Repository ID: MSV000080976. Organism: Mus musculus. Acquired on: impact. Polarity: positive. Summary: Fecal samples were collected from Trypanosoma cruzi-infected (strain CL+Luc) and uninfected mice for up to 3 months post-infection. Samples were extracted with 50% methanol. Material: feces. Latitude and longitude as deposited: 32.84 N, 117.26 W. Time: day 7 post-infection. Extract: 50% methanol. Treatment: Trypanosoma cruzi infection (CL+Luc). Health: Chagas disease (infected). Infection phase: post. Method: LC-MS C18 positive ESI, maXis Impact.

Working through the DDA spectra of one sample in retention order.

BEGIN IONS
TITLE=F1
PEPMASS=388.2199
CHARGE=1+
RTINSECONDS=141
129.0701 100 C10H9+
197.1321 64
243.1365 51 C11H19N2O4+
84.0491 51
211.1216 49
239.1180 48
132.1062 44
212.1074 33 C14H14NO+
128.0871 32
370.2089 31 C16H28N5O5+ loss of H2O
240.0996 29 C10H14N3O4+
146.0942 27 C5H12N3O2+
86.1010 27
195.0800 26
END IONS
C16H30N5O6+; most likely C16H29N5O6 as [M+H]+. No structure assigned.
Ranked candidates for C16H29N5O6 [M+H]+: Gln-Gln-Leu, CC(C)CC(NC(=O)C(CCC(N)=O)NC(=O)C(N)CCC(N)=O)C(=O)O: 7%; CC(C)CC(NC(=O)C(N)CCC(=O)NC(=O)C(N)CCC(N)=O)C(=O)O (in silico): 5%; Gln-Gln-Ile, CCC(C)C(NC(=O)C(CCC(N)=O)NC(=O)C(N)CCC(N)=O)C(=O)O: 4%; something else: 84%

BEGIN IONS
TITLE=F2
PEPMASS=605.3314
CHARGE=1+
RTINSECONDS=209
244.1322 100
187.1482 33 C14H19+
215.1415 19 C10H19N2O3+
391.1994 18
245.1338 18
147.0803 17 C10H11O+
120.0852 9
236.1158 6
227.1060 6
313.1776 5
229.1559 5 C11H21N2O3+
392.2050 4
END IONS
C29H45N6O8+; most likely C29H44N6O8 as [M+H]+. No structure assigned. Likely class: Polypeptides.
Ranked candidates for C29H44N6O8 [M+H]+: CCC(C)C(NC(=O)C(N)C(C)O)C(=O)NC(Cc1ccccc1)C(=O)N1CCCC1C(=O)NC(CCC(N)=O)C(=O)O (in silico): 11%; something else: 89%

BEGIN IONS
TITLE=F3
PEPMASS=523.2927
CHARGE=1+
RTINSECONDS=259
263.1418 100 C14H19N2O3+
120.0854 43
233.1683 25
264.1452 19
70.0713 14
86.1009 8
116.0746 7
261.1624 7 C15H21N2O2+
121.0882 5
END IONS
Composition C29H39N4O5+; not identified further.

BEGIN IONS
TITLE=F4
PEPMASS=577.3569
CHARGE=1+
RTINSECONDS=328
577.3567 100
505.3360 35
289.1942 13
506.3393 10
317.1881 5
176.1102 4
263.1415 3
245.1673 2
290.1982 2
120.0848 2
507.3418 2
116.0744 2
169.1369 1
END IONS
C27H54NaO11+; most likely C27H54O11 as [M+Na]+. No structure assigned. Likely class: Organooxygen compounds. Another ion of the same compound would help confirm this.
